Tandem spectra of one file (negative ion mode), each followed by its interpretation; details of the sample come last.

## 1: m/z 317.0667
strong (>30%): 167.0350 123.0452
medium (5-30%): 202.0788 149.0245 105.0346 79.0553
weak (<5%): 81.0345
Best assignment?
Ion formula C16H13O7-; adduct and structure open.
Peak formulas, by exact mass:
  167.0350: C8H7O4-
  149.0245: C8H5O3-
  123.0452: C7H7O2-
  105.0346: C7H5O-
  81.0345: C5H5O-
  79.0553: C6H7-

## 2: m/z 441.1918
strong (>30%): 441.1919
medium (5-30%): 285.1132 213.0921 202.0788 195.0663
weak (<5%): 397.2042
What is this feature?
Ion formula C25H29O7-; adduct and structure open.
Peak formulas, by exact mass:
  441.1919: C25H29O7- precursor
  285.1132: C17H17O4-
  213.0921: C14H13O2-
  195.0663: C10H11O4-

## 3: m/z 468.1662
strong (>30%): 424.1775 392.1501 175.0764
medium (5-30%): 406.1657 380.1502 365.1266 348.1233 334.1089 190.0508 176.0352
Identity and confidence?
Ion C25H26NO8-, likely [M-H]- of C25H27NO8; structure open.
Peak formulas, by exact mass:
  424.1775: C24H26NO6- (loss of CO2)
  406.1657: C24H24NO5- (loss of CH2O3)
  392.1501: C23H22NO5- (loss of C2H4O3)
  380.1502: C22H22NO5- (loss of C3H4O3)
  365.1266: C21H19NO5-•
  348.1233: C21H18NO4-
  334.1089: C20H16NO4-
  190.0508: C10H8NO3-
  176.0352: C9H6NO3-
  175.0764: C11H11O2-

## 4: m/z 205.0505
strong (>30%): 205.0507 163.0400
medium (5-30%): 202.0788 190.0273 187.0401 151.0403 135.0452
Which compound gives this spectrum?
Ion formula C11H9O4-; adduct and structure open.
Peak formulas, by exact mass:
  205.0507: C11H9O4- precursor
  190.0273: C10H6O4-•
  187.0401: C11H7O3- (loss of H2O)
  163.0400: C9H7O3- (loss of C2H2O)
  151.0403: C8H7O3- (loss of C3H2O)
  135.0452: C8H7O2- (loss of C3H2O2)

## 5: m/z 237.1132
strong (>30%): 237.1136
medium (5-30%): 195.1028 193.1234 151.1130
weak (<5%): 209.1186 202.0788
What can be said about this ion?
Ion C13H17O4-, likely [M-H]- of C13H18O4; structure open.
Peak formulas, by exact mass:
  237.1136: C13H17O4- precursor
  209.1186: C12H17O3- (loss of CO)
  195.1028: C11H15O3- (loss of C2H2O)
  193.1234: C12H17O2- (loss of CO2)
  151.1130: C10H15O- (loss of C3H2O3)

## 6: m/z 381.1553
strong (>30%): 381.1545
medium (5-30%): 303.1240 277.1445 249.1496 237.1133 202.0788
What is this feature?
Ion formula C19H25O8-; adduct and structure open.
Peak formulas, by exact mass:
  381.1545: C19H25O8- precursor
  303.1240: C17H19O5- (loss of C2H6O3)
  277.1445: C16H21O4-
  249.1496: C15H21O3-
  237.1133: C13H17O4-

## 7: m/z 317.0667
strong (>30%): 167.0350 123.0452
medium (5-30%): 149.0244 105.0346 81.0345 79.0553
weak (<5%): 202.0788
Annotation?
Ion formula C16H13O7-; adduct and structure open.
Peak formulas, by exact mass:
  167.0350: C8H7O4-
  149.0244: C8H5O3-
  123.0452: C7H7O2-
  105.0346: C7H5O-
  81.0345: C5H5O-
  79.0553: C6H7-

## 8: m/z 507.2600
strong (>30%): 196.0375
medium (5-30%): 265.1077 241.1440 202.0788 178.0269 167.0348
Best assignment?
Level 4: C27H40O9 | [M-H]-.
Peak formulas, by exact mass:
  265.1077: C14H17O5-
  241.1440: C13H21O4-
  196.0375: C9H8O5-•
  178.0269: C9H6O4-•
  167.0348: C8H7O4-

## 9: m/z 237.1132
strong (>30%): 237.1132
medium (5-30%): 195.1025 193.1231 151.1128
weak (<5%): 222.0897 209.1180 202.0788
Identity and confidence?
Ion formula C13H17O4-; adduct and structure open.
Peak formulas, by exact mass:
  237.1132: C13H17O4- precursor
  222.0897: C12H14O4-•
  209.1180: C12H17O3- (loss of CO)
  195.1025: C11H15O3- (loss of C2H2O)
  193.1231: C12H17O2- (loss of CO2)
  151.1128: C10H15O- (loss of C3H2O3)

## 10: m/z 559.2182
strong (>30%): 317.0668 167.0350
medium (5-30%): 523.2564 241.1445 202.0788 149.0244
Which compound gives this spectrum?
Best ion formula, uncertain: C29H35O11-.
Peak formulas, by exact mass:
  317.0668: C16H13O7-
  241.1445: C13H21O4-
  167.0350: C8H7O4-
  149.0244: C8H5O3-

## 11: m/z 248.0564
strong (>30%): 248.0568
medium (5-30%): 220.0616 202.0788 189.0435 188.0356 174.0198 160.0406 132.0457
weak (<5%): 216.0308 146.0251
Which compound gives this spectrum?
Ion formula C12H10NO5-; adduct and structure open.
Peak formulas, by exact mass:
  248.0568: C12H10NO5- precursor
  220.0616: C11H10NO4- (loss of CO)
  216.0308: C11H6NO4- (loss of CH4O)
  189.0435: C10H7NO3-•
  188.0356: C10H6NO3- (loss of C2H4O2)
  160.0406: C9H6NO2- (loss of C3H4O3)
  132.0457: C8H6NO-

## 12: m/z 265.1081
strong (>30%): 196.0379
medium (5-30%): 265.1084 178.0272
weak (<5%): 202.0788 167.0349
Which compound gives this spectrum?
Ion C14H17O5-, likely [M-H]- of C14H18O5; structure open.
Peak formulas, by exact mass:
  265.1084: C14H17O5- precursor
  196.0379: C9H8O5-•
  167.0349: C8H7O4- (loss of C6H10O)

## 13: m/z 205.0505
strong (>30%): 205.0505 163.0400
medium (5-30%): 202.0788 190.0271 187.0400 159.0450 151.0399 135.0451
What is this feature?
Ion formula C11H9O4-; adduct and structure open.
Peak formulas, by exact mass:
  205.0505: C11H9O4- precursor
  190.0271: C10H6O4-•
  187.0400: C11H7O3- (loss of H2O)
  163.0400: C9H7O3- (loss of C2H2O)
  159.0450: C10H7O2- (loss of CH2O2)
  151.0399: C8H7O3- (loss of C3H2O)
  135.0451: C8H7O2- (loss of C3H2O2)

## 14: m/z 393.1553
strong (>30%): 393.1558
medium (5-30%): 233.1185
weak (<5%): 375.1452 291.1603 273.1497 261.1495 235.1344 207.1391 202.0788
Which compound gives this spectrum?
Best ion formula, uncertain: C20H25O8-.
Peak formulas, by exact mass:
  393.1558: C20H25O8- precursor
  375.1452: C20H23O7- (loss of H2O)
  291.1603: C17H23O4-
  273.1497: C17H21O3-
  261.1495: C16H21O3-
  235.1344: C14H19O3-
  233.1185: C14H17O3-
  207.1391: C13H19O2-

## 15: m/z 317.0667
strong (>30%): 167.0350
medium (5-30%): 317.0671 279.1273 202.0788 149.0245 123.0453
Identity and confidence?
Ion formula C16H13O7-; adduct and structure open.
Peak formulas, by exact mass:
  317.0671: C16H13O7- precursor
  167.0350: C8H7O4-
  149.0245: C8H5O3-
  123.0453: C7H7O2-

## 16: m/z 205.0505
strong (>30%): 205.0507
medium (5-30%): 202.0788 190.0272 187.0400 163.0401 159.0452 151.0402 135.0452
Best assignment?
Ion formula C11H9O4-; adduct and structure open.
Peak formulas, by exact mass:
  205.0507: C11H9O4- precursor
  190.0272: C10H6O4-•
  187.0400: C11H7O3- (loss of H2O)
  163.0401: C9H7O3- (loss of C2H2O)
  159.0452: C10H7O2- (loss of CH2O2)
  151.0402: C8H7O3- (loss of C3H2O)
  135.0452: C8H7O2- (loss of C3H2O2)

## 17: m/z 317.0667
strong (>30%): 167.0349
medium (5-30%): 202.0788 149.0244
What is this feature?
[M-H]- of C16H14O7: Cc1cc(O)cc(O)c1C(=O)Oc1cc(O)cc(C)c1C(=O)O, or an isomer much like it. Class: Depsides and depsidones.
Peak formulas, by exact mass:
  167.0349: C8H7O4-
  149.0244: C8H5O3-
Structure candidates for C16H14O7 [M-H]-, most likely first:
  Lecanoric Acid, Cc1cc(OC(=O)c2c(C)cc(O)cc2O)cc(O)c1C(=O)O 0.30
  Cc1cc(O)cc(O)c1C(=O)Oc1cc(O)cc(C)c1C(=O)O 0.08
  not listed 0.62

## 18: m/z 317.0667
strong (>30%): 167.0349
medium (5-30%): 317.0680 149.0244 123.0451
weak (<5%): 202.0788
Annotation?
Ion formula C16H13O7-; adduct and structure open.
Peak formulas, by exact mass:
  317.0680: C16H13O7- precursor
  167.0349: C8H7O4-
  149.0244: C8H5O3-
  123.0451: C7H7O2-

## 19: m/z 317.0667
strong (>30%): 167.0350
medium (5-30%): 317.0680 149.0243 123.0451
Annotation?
[M-H]- of C16H14O7: Cc1cc(O)cc(O)c1C(=O)Oc1cc(O)cc(C)c1C(=O)O, or an isomer much like it.
Peak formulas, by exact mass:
  317.0680: C16H13O7- precursor
  167.0350: C8H7O4-
  149.0243: C8H5O3-
  123.0451: C7H7O2-
Structure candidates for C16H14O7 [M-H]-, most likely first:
  Lecanoric Acid, Cc1cc(OC(=O)c2c(C)cc(O)cc2O)cc(O)c1C(=O)O 0.30
  Cc1cc(O)cc(O)c1C(=O)Oc1cc(O)cc(C)c1C(=O)O 0.08
  not listed 0.62

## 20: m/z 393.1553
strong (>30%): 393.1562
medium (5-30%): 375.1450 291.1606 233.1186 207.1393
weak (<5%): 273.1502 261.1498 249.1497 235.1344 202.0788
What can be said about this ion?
Best ion formula, uncertain: C20H25O8-.
Peak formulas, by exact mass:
  393.1562: C20H25O8- precursor
  375.1450: C20H23O7- (loss of H2O)
  291.1606: C17H23O4-
  273.1502: C17H21O3-
  261.1498: C16H21O3-
  249.1497: C15H21O3-
  235.1344: C14H19O3-
  233.1186: C14H17O3-
  207.1393: C13H19O2-

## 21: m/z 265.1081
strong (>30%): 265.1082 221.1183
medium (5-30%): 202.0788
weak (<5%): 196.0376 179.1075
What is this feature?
Ion C14H17O5-, likely [M-H]- of C14H18O5; structure open.
Peak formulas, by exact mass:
  265.1082: C14H17O5- precursor
  221.1183: C13H17O3- (loss of CO2)
  179.1075: C11H15O2- (loss of C3H2O3)

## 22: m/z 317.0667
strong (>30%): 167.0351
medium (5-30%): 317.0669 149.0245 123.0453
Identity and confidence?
Ion formula C16H13O7-; adduct and structure open. Class: Depsides and depsidones.
Peak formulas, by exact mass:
  317.0669: C16H13O7- precursor
  167.0351: C8H7O4-
  149.0245: C8H5O3-
  123.0453: C7H7O2-

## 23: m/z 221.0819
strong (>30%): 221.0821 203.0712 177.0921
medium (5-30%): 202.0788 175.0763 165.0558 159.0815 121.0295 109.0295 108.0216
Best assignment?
Ion formula C12H13O4-; adduct and structure open.
Peak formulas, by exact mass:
  221.0821: C12H13O4- precursor
  203.0712: C12H11O3- (loss of H2O)
  177.0921: C11H13O2- (loss of CO2)
  175.0763: C11H11O2- (loss of CH2O2)
  165.0558: C9H9O3- (loss of C3H4O)
  159.0815: C11H11O- (loss of CH2O3)
  121.0295: C7H5O2-
  109.0295: C6H5O2-
  108.0216: C6H4O2-•

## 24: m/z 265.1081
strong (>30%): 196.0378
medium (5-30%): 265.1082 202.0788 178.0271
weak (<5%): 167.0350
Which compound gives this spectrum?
Ion formula C14H17O5-; adduct and structure open.
Peak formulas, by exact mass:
  265.1082: C14H17O5- precursor
  196.0378: C9H8O5-•

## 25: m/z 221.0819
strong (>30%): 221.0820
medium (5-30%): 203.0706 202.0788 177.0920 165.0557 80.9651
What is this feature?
Ion formula C12H13O4-; adduct and structure open.
Peak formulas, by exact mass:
  221.0820: C12H13O4- precursor
  203.0706: C12H11O3- (loss of H2O)
  177.0920: C11H13O2- (loss of CO2)
  165.0557: C9H9O3- (loss of C3H4O)

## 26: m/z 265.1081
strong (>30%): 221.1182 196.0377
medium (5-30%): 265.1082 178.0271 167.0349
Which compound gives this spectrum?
Ion C14H17O5-, likely [M-H]- of C14H18O5; structure open.
Peak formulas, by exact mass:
  265.1082: C14H17O5- precursor
  221.1182: C13H17O3- (loss of CO2)
  196.0377: C9H8O5-•
  178.0271: C9H6O4-•
  167.0349: C8H7O4- (loss of C6H10O)

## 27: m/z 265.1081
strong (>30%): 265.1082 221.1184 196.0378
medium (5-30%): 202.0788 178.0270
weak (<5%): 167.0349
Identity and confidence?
Ion formula C14H17O5-; adduct and structure open.
Peak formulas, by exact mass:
  265.1082: C14H17O5- precursor
  221.1184: C13H17O3- (loss of CO2)
  196.0378: C9H8O5-•
  167.0349: C8H7O4- (loss of C6H10O)

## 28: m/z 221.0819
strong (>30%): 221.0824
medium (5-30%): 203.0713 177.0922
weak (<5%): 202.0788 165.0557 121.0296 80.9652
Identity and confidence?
Ion formula C12H13O4-; adduct and structure open.
Peak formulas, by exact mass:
  221.0824: C12H13O4- precursor
  203.0713: C12H11O3- (loss of H2O)
  177.0922: C11H13O2- (loss of CO2)
  165.0557: C9H9O3- (loss of C3H4O)
  121.0296: C7H5O2-

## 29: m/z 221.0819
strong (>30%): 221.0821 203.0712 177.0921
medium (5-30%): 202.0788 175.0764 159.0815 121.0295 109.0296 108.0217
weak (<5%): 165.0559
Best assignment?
Ion formula C12H13O4-; adduct and structure open.
Peak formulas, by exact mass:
  221.0821: C12H13O4- precursor
  203.0712: C12H11O3- (loss of H2O)
  177.0921: C11H13O2- (loss of CO2)
  175.0764: C11H11O2- (loss of CH2O2)
  165.0559: C9H9O3- (loss of C3H4O)
  159.0815: C11H11O- (loss of CH2O3)
  121.0295: C7H5O2-
  109.0296: C6H5O2-
  108.0217: C6H4O2-•

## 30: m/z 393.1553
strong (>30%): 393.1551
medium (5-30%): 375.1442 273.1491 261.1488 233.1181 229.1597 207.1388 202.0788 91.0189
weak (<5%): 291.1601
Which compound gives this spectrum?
Best ion formula, uncertain: C20H25O8-.
Peak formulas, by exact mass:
  393.1551: C20H25O8- precursor
  375.1442: C20H23O7- (loss of H2O)
  291.1601: C17H23O4-
  273.1491: C17H21O3-
  261.1488: C16H21O3-
  233.1181: C14H17O3-
  229.1597: C16H21O-
  207.1388: C13H19O2-

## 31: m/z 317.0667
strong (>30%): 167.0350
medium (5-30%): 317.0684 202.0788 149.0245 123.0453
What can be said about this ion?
[M-H]- of C16H14O7: Cc1cc(O)cc(O)c1C(=O)Oc1cc(O)cc(C)c1C(=O)O, or an isomer much like it.
Peak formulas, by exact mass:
  317.0684: C16H13O7- precursor
  167.0350: C8H7O4-
  149.0245: C8H5O3-
  123.0453: C7H7O2-
Structure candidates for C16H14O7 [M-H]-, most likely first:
  Lecanoric Acid, Cc1cc(OC(=O)c2c(C)cc(O)cc2O)cc(O)c1C(=O)O 0.30
  Cc1cc(O)cc(O)c1C(=O)Oc1cc(O)cc(C)c1C(=O)O 0.08
  not listed 0.62

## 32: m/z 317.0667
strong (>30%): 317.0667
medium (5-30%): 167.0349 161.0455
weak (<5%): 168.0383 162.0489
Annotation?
Ion formula C16H13O7-; adduct and structure open.
Peak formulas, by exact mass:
  317.0667: C16H13O7- precursor
  167.0349: C8H7O4-

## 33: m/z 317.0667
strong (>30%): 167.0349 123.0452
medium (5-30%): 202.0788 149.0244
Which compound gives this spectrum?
[M-H]- of C16H14O7: Cc1cc(O)cc(O)c1C(=O)Oc1cc(O)cc(C)c1C(=O)O, or an isomer much like it.
Peak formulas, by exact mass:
  167.0349: C8H7O4-
  149.0244: C8H5O3-
  123.0452: C7H7O2-
Structure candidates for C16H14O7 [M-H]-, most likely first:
  Lecanoric Acid, Cc1cc(OC(=O)c2c(C)cc(O)cc2O)cc(O)c1C(=O)O 0.30
  Cc1cc(O)cc(O)c1C(=O)Oc1cc(O)cc(C)c1C(=O)O 0.08
  not listed 0.62

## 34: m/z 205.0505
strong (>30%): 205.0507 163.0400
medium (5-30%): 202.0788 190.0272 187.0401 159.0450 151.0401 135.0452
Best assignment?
Ion formula C11H9O4-; adduct and structure open.
Peak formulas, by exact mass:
  205.0507: C11H9O4- precursor
  190.0272: C10H6O4-•
  187.0401: C11H7O3- (loss of H2O)
  163.0400: C9H7O3- (loss of C2H2O)
  159.0450: C10H7O2- (loss of CH2O2)
  151.0401: C8H7O3- (loss of C3H2O)
  135.0452: C8H7O2- (loss of C3H2O2)

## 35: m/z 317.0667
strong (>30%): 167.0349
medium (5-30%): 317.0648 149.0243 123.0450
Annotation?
Ion formula C16H13O7-; adduct and structure open. Class: Depsides and depsidones.
Peak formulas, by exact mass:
  317.0648: C16H13O7- precursor
  167.0349: C8H7O4-
  149.0243: C8H5O3-
  123.0450: C7H7O2-

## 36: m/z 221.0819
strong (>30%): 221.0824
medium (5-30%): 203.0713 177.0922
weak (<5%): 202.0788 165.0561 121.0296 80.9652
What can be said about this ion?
Ion formula C12H13O4-; adduct and structure open.
Peak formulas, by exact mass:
  221.0824: C12H13O4- precursor
  203.0713: C12H11O3- (loss of H2O)
  177.0922: C11H13O2- (loss of CO2)
  165.0561: C9H9O3- (loss of C3H4O)
  121.0296: C7H5O2-

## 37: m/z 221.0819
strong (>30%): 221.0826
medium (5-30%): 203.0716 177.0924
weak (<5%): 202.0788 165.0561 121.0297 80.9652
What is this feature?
Ion formula C12H13O4-; adduct and structure open.
Peak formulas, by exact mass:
  221.0826: C12H13O4- precursor
  203.0716: C12H11O3- (loss of H2O)
  177.0924: C11H13O2- (loss of CO2)
  165.0561: C9H9O3- (loss of C3H4O)
  121.0297: C7H5O2-

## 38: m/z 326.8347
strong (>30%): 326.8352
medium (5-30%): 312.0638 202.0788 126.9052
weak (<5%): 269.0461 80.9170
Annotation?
No annotation.
